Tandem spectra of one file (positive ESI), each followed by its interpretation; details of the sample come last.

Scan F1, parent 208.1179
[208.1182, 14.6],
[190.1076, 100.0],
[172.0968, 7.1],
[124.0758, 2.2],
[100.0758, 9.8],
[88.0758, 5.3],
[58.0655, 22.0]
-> Ion C8H18NO5+, likely [M+H]+ of C8H17NO5; structure open. Likely class: Organooxygen compounds. Retention 76 s.
Fragment ions: 208.1182 = C8H18NO5+ (precursor); 190.1076 = C8H16NO4+; 172.0968 = C8H14NO3+; 100.0758 = C5H10NO+; 88.0758 = C4H10NO+; 58.0655 = C3H8N+

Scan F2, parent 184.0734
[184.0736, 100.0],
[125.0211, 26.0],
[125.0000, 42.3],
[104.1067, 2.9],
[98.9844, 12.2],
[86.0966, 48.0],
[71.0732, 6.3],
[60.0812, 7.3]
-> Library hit: Phosphocholine; C5H15NO4P; [M]+; C[N+](C)(C)CCOP(=O)(O)O. Belongs to Organic nitrogen compounds / Organonitrogen compounds. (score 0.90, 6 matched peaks). Retention 79 s.
Fragment ions: 184.0736 = C5H15NO4P+ (precursor); 125.0000 = C2H6O4P+; 104.1067 = C5H14NO+ choline; 98.9844 = H4O4P+; 86.0966 = C5H12N+; 60.0812 = C3H10N+ protonated trimethylamine

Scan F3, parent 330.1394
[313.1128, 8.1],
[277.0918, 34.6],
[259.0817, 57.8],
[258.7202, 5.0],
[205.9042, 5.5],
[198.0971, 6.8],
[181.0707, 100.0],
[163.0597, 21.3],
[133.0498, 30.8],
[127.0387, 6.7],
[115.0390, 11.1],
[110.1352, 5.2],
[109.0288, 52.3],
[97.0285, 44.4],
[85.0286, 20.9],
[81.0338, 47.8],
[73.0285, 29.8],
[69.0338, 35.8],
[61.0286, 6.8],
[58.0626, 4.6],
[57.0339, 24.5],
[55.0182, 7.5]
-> Ion C11H24NO10+, likely [M+NH4]+ of C11H20O10; structure open. Likely class: Organooxygen compounds. Retention 78 s.
Fragment ions: 313.1128 = C11H21O10+; 277.0918 = C11H17O8+; 259.0817 = C11H15O7+; 198.0971 = C6H16NO6+; 181.0707 = C6H13O6+; 163.0597 = C6H11O5+; 133.0498 = C5H9O4+; 127.0387 = C6H7O3+; 115.0390 = C5H7O3+; 109.0288 = C6H5O2+; 97.0285 = C5H5O2+; 85.0286 = C4H5O2+; 81.0338 = C5H5O+; 73.0285 = C3H5O2+; 69.0338 = C4H5O+; 61.0286 = C2H5O2+; 57.0339 = C3H5O+; 55.0182 = C3H3O+
Structure candidates for C11H20O10 [M+NH4]+, most likely first: Vicianose, OC1COC(OCC2OC(O)C(O)C(O)C2O)C(O)C1O (30%); 2-O-(beta-Arabinopyranosyl)-myoinositol, OC1COC(OC2C(O)C(O)C(O)C(O)C2O)C(O)C1O (15%); something else (55%)

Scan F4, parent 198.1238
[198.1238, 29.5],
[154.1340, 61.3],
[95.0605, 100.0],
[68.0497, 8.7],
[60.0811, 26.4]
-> Ion formula C9H16N3O2+; adduct and structure open. Likely class: Carboxylic acids and derivatives. Retention 74 s.
Fragment ions: 198.1238 = C9H16N3O2+ (precursor); 154.1340 = C8H16N3+; 95.0605 = C5H7N2+; 68.0497 = C4H6N+; 60.0811 = C3H10N+

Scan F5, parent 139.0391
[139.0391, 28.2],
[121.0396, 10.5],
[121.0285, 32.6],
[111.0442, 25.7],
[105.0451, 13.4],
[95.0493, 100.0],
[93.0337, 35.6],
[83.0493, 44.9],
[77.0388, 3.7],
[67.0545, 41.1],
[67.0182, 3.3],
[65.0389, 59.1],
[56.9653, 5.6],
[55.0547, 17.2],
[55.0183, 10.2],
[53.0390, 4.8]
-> Ion formula C7H7O3+; adduct and structure open. May be an in-source fragment. Retention 90 s.
Fragment ions: 139.0391 = C7H7O3+ (precursor); 121.0285 = C7H5O2+; 111.0442 = C6H7O2+; 95.0493 = C6H7O+; 93.0337 = C6H5O+; 83.0493 = C5H7O+; 67.0545 = C5H7+; 65.0389 = C5H5+; 55.0547 = C4H7+; 55.0183 = C3H3O+; 53.0390 = C4H5+

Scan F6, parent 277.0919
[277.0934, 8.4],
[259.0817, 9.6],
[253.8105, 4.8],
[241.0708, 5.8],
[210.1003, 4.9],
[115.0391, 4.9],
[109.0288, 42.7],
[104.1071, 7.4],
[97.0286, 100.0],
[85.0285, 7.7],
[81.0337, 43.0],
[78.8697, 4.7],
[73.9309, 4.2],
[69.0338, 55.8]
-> Ion formula C11H17O8+; adduct and structure open. Retention 79 s.
Fragment ions: 277.0934 = C11H17O8+ (precursor); 259.0817 = C11H15O7+; 241.0708 = C11H13O6+; 115.0391 = C5H7O3+; 109.0288 = C6H5O2+; 97.0286 = C5H5O2+; 85.0285 = C4H5O2+; 81.0337 = C5H5O+; 69.0338 = C4H5O+

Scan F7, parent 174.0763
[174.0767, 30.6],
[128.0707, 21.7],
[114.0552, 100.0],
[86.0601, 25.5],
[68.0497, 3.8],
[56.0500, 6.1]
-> Ion C7H12NO4+, likely [M+H]+ of C7H11NO4; structure open. Retention 86 s.
Fragment ions: 174.0767 = C7H12NO4+ (precursor); 128.0707 = C6H10NO2+; 114.0552 = C5H8NO2+; 86.0601 = C4H8NO+; 56.0500 = C3H6N+
Structure candidates for C7H11NO4 [M+H]+, most likely first: O=C(O)CCN1CCC1C(=O)O (in silico) (17%); 5-carboxymethylproline, O=C(O)CC1CCC(C(=O)O)N1 (4%); something else (79%)

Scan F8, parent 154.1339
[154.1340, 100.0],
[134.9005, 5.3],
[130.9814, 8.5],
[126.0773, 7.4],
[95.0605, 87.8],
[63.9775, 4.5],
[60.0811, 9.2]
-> Ion formula C8H16N3+; adduct and structure open. May be an in-source fragment. Retention 74 s.
Fragment ions: 154.1340 = C8H16N3+ (precursor); 95.0605 = C5H7N2+; 60.0811 = C3H10N+

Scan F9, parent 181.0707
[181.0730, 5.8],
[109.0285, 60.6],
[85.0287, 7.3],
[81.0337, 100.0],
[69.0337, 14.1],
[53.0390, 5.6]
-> Ion formula C6H13O6+; adduct and structure open. Likely class: Organooxygen compounds. Retention 80 s.
Fragment ions: 181.0730 = C6H13O6+ (precursor); 109.0285 = C6H5O2+; 85.0287 = C4H5O2+; 81.0337 = C5H5O+; 69.0337 = C4H5O+; 53.0390 = C4H5+

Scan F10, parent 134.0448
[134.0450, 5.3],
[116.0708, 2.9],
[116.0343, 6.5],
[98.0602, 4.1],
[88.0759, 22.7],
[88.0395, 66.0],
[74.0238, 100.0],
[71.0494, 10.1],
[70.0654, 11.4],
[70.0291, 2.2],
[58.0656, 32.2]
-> Level 3: C4H7NO4 | [M+H]+ | Aspartic acid or isomer | NC(CC(=O)O)C(=O)O. (Organic acids and derivatives / Carboxylic acids and derivatives). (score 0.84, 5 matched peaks). Retention 81 s.
Fragment ions: 134.0450 = C4H8NO4+ (precursor); 116.0343 = C4H6NO3+; 88.0395 = C3H6NO2+; 74.0238 = C2H4NO2+; 70.0291 = C3H4NO+

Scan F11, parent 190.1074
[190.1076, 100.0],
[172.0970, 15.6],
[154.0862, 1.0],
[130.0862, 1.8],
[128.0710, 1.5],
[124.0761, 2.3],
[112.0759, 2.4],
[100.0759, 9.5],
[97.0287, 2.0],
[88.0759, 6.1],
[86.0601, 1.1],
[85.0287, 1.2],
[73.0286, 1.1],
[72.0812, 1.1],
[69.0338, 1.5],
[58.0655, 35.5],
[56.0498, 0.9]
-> Ion formula C8H16NO4+; adduct and structure open. Retention 77 s.
Fragment ions: 190.1076 = C8H16NO4+ (precursor); 172.0970 = C8H14NO3+; 130.0862 = C6H12NO2+; 128.0710 = C6H10NO2+; 124.0761 = C7H10NO+; 112.0759 = C6H10NO+; 100.0759 = C5H10NO+; 97.0287 = C5H5O2+; 88.0759 = C4H10NO+; 69.0338 = C4H5O+; 58.0655 = C3H8N+

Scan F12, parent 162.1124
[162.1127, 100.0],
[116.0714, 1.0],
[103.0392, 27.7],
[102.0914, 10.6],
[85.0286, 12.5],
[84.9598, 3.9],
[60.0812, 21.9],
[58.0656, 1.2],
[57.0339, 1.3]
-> Ion formula C7H16NO3+; adduct and structure open. Retention 78 s.
Fragment ions: 162.1127 = C7H16NO3+ (precursor); 103.0392 = C4H7O3+; 102.0914 = C5H12NO+; 85.0286 = C4H5O2+; 60.0812 = C3H10N+; 58.0656 = C3H8N+; 57.0339 = C3H5O+

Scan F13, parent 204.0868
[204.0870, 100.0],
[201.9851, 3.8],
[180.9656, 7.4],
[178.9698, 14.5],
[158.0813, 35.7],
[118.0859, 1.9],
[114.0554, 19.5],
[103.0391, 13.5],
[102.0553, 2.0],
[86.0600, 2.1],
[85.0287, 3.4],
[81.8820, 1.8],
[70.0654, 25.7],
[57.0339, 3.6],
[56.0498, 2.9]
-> Ion formula C8H14NO5+; adduct and structure open. Likely class: Carboxylic acids and derivatives. Retention 84 s.
Fragment ions: 204.0870 = C8H14NO5+ (precursor); 158.0813 = C7H12NO3+; 118.0859 = C5H12NO2+; 114.0554 = C5H8NO2+; 103.0391 = C4H7O3+; 102.0553 = C4H8NO2+; 86.0600 = C4H8NO+; 85.0287 = C4H5O2+; 70.0654 = C4H8N+; 57.0339 = C3H5O+; 56.0498 = C3H6N+

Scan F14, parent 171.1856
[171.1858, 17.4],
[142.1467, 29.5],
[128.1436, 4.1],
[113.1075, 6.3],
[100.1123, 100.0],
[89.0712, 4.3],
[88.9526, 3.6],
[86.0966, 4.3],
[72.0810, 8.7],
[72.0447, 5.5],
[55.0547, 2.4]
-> Ion C10H23N2+, likely [M+H]+ of C10H22N2; structure open. Retention 33 s.
Fragment ions: 171.1858 = C10H23N2+ (precursor); 128.1436 = C8H18N+; 113.1075 = C6H13N2+; 100.1123 = C6H14N+; 86.0966 = C5H12N+; 72.0810 = C4H10N+
Structure candidates for C10H22N2 [M+H]+, most likely first: N,N,N',N'-tetraethylethene-1,2-diamine, CCN(C=CN(CC)CC)CC (17%); something else (83%)

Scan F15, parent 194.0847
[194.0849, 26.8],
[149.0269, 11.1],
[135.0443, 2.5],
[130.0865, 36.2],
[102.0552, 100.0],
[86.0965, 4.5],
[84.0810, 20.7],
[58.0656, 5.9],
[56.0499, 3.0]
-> Ion formula C7H16NO3S+; adduct and structure open. Likely class: Carboxylic acids and derivatives. Retention 87 s.
Fragment ions: 194.0849 = C7H16NO3S+ (precursor); 149.0269 = C5H9O3S+; 130.0865 = C6H12NO2+; 102.0552 = C4H8NO2+; 86.0965 = C5H12N+; 84.0810 = C5H10N+; 58.0656 = C3H8N+

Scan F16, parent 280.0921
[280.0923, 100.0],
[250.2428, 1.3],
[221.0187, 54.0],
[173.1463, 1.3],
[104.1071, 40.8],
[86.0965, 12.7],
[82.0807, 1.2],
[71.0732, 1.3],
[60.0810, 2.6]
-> Glycero-3-phosphocholine, C8H20NO6P, [M+Na]+, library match (level 2). SMILES C[N+](C)(C)CCOP(=O)([O-])OCC(O)CO. (Lipids and lipid-like molecules / Glycerophospholipids). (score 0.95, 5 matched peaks). Retention 80 s.
Fragment ions: 280.0923 = C8H20NNaO6P+ (precursor); 221.0187 = C5H11NaO6P+ from *CCOP(=O)([O-])OCC(O)CO; 104.1071 = C5H14NO+ choline; 86.0965 = C5H12N+; 60.0810 = C3H10N+ protonated trimethylamine

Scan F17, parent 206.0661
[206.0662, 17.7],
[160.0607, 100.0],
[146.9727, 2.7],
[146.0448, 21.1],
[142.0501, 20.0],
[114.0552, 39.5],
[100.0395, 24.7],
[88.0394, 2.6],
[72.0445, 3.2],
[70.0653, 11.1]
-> Ion C7H12NO6+, likely [M+H]+ of C7H11NO6; structure open. Likely class: Carboxylic acids and derivatives. Retention 88 s.
Fragment ions: 206.0662 = C7H12NO6+ (precursor); 160.0607 = C6H10NO4+; 146.0448 = C5H8NO4+; 142.0501 = C6H8NO3+; 114.0552 = C5H8NO2+; 100.0395 = C4H6NO2+; 70.0653 = C4H8N+

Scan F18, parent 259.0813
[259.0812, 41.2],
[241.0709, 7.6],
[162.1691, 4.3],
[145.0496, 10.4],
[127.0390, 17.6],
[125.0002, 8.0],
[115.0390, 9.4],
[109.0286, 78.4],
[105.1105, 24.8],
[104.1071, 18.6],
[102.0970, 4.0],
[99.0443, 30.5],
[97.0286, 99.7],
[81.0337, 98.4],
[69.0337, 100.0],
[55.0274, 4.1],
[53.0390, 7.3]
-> Ion formula C11H15O7+; adduct and structure open. Retention 79 s.
Fragment ions: 259.0812 = C11H15O7+ (precursor); 241.0709 = C11H13O6+; 145.0496 = C6H9O4+; 127.0390 = C6H7O3+; 115.0390 = C5H7O3+; 109.0286 = C6H5O2+; 99.0443 = C5H7O2+; 97.0286 = C5H5O2+; 81.0337 = C5H5O+; 69.0337 = C4H5O+; 53.0390 = C4H5+

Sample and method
Sample origin: Camellia sinensis
Mass spectrometer: Thermo Q-Exactive Focus
Treatment: Liubao tea
Material: dark tea leaves
Factory: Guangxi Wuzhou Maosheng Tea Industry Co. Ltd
Time: 6 years storage
Project: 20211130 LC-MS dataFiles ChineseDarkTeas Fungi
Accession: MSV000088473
